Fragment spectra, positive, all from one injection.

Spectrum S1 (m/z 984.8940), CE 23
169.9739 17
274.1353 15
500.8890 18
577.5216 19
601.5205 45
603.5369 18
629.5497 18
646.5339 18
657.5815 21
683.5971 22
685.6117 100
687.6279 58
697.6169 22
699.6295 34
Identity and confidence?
Fragment formulas: 687.6279 C45H83O4+, 685.6117 C45H81O4+, 601.5205 C39H69O4+. Level 3: TG 60:4 | C63H114O6 | [M+NH4]+. Retention 13.3 min.

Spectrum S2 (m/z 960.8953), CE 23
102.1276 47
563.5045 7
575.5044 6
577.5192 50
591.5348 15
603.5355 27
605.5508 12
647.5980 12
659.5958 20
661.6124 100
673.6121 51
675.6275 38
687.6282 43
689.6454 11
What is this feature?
Assigned ions: 673.6121 C44H81O4+, 661.6124 C43H81O4+. Ion formula C61H118NO6+; adduct and structure open. Retention 13.5 min.

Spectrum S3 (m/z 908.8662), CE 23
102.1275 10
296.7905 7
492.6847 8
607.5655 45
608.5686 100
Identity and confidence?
Fragment formulas: 607.5655 C39H75O4+, 102.1275 C6H16N+. Level 3: TG 54:0 | C57H110O6 | [M+NH4]+. Retention 13.5 min.

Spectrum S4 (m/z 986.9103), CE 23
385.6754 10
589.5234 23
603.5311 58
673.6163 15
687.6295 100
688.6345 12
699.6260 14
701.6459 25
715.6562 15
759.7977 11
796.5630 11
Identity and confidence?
Peaks explained: 701.6459 C46H85O4+, 687.6295 C45H83O4+. Level 3: TG 60:3 | C63H116O6 | [M+NH4]+. Sum composition; the individual chains are not resolved. Retention 13.6 min.

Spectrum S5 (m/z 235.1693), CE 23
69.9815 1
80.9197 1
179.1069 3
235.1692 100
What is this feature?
Ion formula C15H23O2+; adduct and structure open. Retention 13.6 min.

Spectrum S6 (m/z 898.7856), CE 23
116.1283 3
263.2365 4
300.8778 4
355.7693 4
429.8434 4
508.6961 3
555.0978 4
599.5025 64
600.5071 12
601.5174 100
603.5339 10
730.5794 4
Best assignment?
Likely formula C57H100O6 ([M+NH4]+, ion C57H104NO6+). Retention 13.7 min.

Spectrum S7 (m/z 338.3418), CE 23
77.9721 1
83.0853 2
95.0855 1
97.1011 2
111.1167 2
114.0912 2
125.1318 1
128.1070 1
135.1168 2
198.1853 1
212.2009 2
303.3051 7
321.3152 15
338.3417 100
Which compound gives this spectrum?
Main product ions: 321.3152 C22H41O+, 303.3051 C22H39+. Likely formula C22H43NO ([M+H]+, ion C22H44NO+). Retention 13.8 min.

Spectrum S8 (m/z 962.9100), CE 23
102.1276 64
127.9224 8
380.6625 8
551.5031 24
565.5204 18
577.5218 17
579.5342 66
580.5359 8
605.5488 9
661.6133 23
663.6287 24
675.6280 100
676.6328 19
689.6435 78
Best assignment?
Fragments: 689.6435 C45H85O4+, 675.6280 C44H83O4+, 579.5342 C37H71O4+. Ion formula C61H120NO6+; adduct and structure open. Class: Glycerolipids. Retention 13.8 min.

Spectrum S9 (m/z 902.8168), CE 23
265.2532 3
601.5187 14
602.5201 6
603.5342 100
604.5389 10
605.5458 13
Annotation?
triacylglycerol; TG 54:3; C57H104O6; [M+NH4]+. Retention 13.8 min.

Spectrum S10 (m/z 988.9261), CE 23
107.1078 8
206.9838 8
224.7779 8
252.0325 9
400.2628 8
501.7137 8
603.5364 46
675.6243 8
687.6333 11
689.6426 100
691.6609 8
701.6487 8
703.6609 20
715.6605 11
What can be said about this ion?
Fragment formulas: 715.6605 C47H87O4+, 703.6609 C46H87O4+, 691.6609 C45H87O4+, 689.6426 C45H85O4+. Lipid: TG 60:2 (C63H118O6, [M+NH4]+). Retention 14.0 min.

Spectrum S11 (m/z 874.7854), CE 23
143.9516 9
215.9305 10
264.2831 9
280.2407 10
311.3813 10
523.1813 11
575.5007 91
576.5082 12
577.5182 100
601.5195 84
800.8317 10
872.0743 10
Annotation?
Assigned ions: 601.5195 C39H69O4+, 577.5182 C37H69O4+. Lipid: TG 52:3 (C55H100O6, [M+NH4]+). Retention 14.1 min.

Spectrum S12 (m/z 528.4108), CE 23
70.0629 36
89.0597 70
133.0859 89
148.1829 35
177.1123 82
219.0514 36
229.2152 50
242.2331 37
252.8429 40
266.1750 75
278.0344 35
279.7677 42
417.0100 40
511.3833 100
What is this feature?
Fragments: 511.3833 C26H55O9+, 266.1750 C15H24NO3+, 229.2152 C14H29O2+, 177.1123 C8H17O4+, 133.0859 C6H13O3+, 89.0597 C4H9O2+. Ion formula C26H58NO9+; adduct and structure open. Retention 14.1 min.

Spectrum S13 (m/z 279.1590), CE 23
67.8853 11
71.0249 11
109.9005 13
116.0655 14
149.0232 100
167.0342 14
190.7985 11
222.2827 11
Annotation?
Main product ions: 167.0342 C8H7O4+, 149.0232 C8H5O3+. Likely formula C16H22O4 ([M+H]+, ion C16H23O4+). Retention 14.2 min.
Structure candidates for C16H22O4 [M+H]+, most likely first: 0.21 Diisobutyl phthalate, CC(C)COC(=O)c1ccccc1C(=O)OCC(C)C | 0.06 Dibutyl phthalate, CCCCOC(=O)c1ccccc1C(=O)OCCCC | 0.04 2-Methyl butyl propyl phthalate, CCCOC(=O)c1ccccc1C(=O)OCC(C)CC | 0.03 Octyl hydrogen phthalate, CCCCCCCCOC(=O)c1ccccc1C(=O)O | 0.66 none of these

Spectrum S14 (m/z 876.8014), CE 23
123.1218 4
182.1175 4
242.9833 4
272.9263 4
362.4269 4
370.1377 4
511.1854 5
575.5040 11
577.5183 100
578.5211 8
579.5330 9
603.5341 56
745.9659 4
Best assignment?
Peaks explained: 603.5341 C39H71O4+, 579.5330 C37H71O4+, 577.5183 C37H69O4+, 575.5040 C37H67O4+. Lipid: TG 52:2 (C55H102O6, [M+NH4]+). Retention 14.2 min.

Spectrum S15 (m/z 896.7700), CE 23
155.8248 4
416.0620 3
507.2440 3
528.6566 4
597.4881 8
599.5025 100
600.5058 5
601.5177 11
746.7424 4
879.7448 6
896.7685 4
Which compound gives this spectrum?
Peaks explained: 879.7448 C57H99O6+, 601.5177 C39H69O4+, 599.5025 C39H67O4+, 597.4881 C39H65O4+. Lipid: TG 54:6 (C57H98O6, [M+NH4]+). Retention 14.2 min.

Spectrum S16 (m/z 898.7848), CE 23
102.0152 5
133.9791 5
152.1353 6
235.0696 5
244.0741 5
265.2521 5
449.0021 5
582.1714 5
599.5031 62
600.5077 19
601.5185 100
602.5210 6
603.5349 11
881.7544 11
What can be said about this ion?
Fragments: 603.5349 C39H71O4+, 601.5185 C39H69O4+, 599.5031 C39H67O4+. Level 3: TG 54:5 | C57H100O6 | [M+NH4]+. Retention 14.4 min.

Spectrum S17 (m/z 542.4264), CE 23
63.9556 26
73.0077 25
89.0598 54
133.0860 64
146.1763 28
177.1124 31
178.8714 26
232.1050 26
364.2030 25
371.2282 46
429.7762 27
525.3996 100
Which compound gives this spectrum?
Peaks explained: 525.3996 C27H57O9+, 371.2282 C16H35O9+, 177.1124 C8H17O4+, 133.0860 C6H13O3+, 89.0598 C4H9O2+. Likely formula C27H56O9 ([M+NH4]+, ion C27H60NO9+). Retention 15.1 min.
Structure candidates for C27H56O9 [M+NH4]+, most likely first: 0.47 CCCCCCCCCCCOCCOCCOCCOCCOCCOCCOCCOCCO | 0.53 none of these

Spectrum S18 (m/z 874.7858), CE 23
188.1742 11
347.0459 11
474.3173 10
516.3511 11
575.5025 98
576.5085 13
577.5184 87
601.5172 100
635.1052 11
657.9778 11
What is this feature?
Fragment formulas: 601.5172 C39H69O4+, 577.5184 C37H69O4+, 575.5025 C37H67O4+. Lipid: TG 52:3 (C55H100O6, [M+NH4]+). Retention 15.8 min.

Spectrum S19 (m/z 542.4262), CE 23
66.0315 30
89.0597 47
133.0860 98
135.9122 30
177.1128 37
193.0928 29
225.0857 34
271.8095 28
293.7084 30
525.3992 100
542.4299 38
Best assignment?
Assigned ions: 525.3992 C27H57O9+, 133.0860 C6H13O3+, 89.0597 C4H9O2+. Likely formula C27H56O9 ([M+NH4]+, ion C27H60NO9+). Class: Organooxygen compounds. Retention 15.8 min.
Structure candidates for C27H56O9 [M+NH4]+, most likely first: 0.26 CCCCCCCCCCCOCCOCCOCCOCCOCCOCCOCCOCCO | 0.74 none of these

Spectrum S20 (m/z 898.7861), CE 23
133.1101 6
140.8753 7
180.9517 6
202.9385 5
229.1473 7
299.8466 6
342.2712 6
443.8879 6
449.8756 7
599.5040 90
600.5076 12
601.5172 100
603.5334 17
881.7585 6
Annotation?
Main product ions: 881.7585 C57H101O6+, 603.5334 C39H71O4+, 601.5172 C39H69O4+, 599.5040 C39H67O4+. Likely formula C57H100O6 ([M+NH4]+, ion C57H104NO6+). Retention 15.8 min.

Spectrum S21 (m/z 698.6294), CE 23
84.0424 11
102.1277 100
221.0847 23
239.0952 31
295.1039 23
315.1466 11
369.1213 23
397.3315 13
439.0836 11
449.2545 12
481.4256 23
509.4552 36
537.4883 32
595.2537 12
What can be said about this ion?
Fragment formulas: 537.4883 C34H65O4+, 509.4552 C32H61O4+. Ion formula C42H84NO6+; adduct and structure open. Retention 16.3 min.

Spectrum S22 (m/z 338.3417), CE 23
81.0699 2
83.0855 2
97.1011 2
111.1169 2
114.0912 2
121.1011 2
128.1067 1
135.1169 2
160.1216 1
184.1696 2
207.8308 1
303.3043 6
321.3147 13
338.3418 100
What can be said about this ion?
Fragments: 321.3147 C22H41O+, 303.3043 C22H39+. Likely formula C22H43NO ([M+H]+, ion C22H44NO+). Retention 17.0 min.

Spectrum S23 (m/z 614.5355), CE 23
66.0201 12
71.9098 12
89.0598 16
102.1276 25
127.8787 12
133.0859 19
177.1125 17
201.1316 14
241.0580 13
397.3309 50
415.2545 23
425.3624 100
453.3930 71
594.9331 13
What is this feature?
Main product ions: 453.3930 C28H53O4+, 425.3624 C26H49O4+. Ion formula C36H72NO6+; adduct and structure open. Class: Glycerolipids. Retention 18.5 min.

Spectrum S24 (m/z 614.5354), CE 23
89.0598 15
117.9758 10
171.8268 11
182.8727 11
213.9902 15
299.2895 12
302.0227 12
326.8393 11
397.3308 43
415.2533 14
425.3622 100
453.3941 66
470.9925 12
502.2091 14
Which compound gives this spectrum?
Peaks explained: 453.3941 C28H53O4+, 425.3622 C26H49O4+. Likely formula C36H68O6 ([M+NH4]+, ion C36H72NO6+). Retention 20.5 min.

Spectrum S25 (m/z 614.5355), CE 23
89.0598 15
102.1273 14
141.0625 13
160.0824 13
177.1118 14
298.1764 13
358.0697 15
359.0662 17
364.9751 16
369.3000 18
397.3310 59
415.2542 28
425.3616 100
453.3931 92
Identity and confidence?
Fragments: 453.3931 C28H53O4+, 425.3616 C26H49O4+, 397.3310 C24H45O4+, 369.3000 C22H41O4+. Likely formula C36H68O6 ([M+NH4]+, ion C36H72NO6+). Retention 20.9 min.

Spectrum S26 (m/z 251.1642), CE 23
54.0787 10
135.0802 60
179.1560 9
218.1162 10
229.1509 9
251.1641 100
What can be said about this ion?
Ion formula C15H23O3+; adduct and structure open. Retention 22.2 min.

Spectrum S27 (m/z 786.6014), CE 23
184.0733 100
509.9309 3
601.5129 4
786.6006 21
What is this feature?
phosphatidylcholine; PC 36:2; C44H84NO8P; [M+H]+. Only the total of carbons and double bonds is known. Retention 22.5 min.

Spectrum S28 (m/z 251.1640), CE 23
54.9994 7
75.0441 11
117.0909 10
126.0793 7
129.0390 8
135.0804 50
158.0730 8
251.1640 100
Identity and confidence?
Peaks explained: 135.0804 C9H11O+, 75.0441 C3H7O2+. Ion formula C15H23O3+; adduct and structure open. Retention 26.5 min.

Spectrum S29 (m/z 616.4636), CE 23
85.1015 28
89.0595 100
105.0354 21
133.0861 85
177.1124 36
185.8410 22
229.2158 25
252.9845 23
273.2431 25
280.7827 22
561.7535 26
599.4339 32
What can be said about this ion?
Fragment formulas: 273.2431 C16H33O3+, 229.2158 C14H29O2+, 177.1124 C8H17O4+, 133.0861 C6H13O3+, 89.0595 C4H9O2+, 85.1015 C6H13+. Likely formula C30H62O11 ([M+NH4]+, ion C30H66NO11+). Retention 26.7 min.
Structure candidates for C30H62O11 [M+NH4]+, most likely first: 0.51 CCCCCCCCCCOCCOCCOCCOCCOCCOCCOCCOCCOCCOCCO | 0.49 none of these

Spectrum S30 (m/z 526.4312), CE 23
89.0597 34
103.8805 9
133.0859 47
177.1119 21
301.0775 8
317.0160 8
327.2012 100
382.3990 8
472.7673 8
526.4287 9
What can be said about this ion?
Likely formula C27H56O8 ([M+NH4]+, ion C27H60NO8+). Retention 26.8 min.
Structure candidates for C27H56O8 [M+NH4]+, most likely first: 0.19 CCCCCCCCCCCCCOCCOCCOCCOCCOCCOCCOCCO | 0.10 CCCCCCCCCCCC(C)OCCOCCOCCOCCOCCOCCOCCO (in silico) | 0.71 none of these

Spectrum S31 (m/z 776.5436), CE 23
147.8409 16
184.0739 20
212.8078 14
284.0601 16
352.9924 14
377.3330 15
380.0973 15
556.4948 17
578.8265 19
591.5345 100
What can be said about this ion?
Peaks explained: 591.5345 C38H71O4+, 556.4948 C33H66NO5+. phosphatidylserine; PS 35:1; C41H78NO10P; [M+H]+. Retention 27.5 min.

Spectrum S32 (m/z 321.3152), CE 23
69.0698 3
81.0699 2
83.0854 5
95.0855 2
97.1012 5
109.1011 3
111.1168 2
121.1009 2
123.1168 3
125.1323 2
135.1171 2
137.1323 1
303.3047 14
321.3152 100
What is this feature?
Main product ions: 303.3047 C22H39+, 123.1168 C9H15+, 109.1011 C8H13+, 97.1012 C7H13+, 83.0854 C6H11+, 69.0698 C5H9+. Ion formula C22H41O+; adduct and structure open. Retention 27.6 min.

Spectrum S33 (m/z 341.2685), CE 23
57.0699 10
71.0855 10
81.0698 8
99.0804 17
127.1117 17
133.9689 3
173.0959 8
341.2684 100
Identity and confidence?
Peaks explained: 127.1117 C8H15O+, 99.0804 C6H11O+. Ion formula C20H37O4+; adduct and structure open. Retention 27.7 min.

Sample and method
Organism: Homo sapiens
Instrument: Thermo Orbitrap Exploris 240
Study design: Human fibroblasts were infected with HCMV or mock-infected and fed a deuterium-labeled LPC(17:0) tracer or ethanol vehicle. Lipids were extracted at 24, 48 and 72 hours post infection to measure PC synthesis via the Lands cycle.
Treatment: HCMV infection (TB40/E-GFP)
Time: 72 hours post infection
Material: cultured fibroblast cells
Strain: HFF-hTERT fibroblasts
This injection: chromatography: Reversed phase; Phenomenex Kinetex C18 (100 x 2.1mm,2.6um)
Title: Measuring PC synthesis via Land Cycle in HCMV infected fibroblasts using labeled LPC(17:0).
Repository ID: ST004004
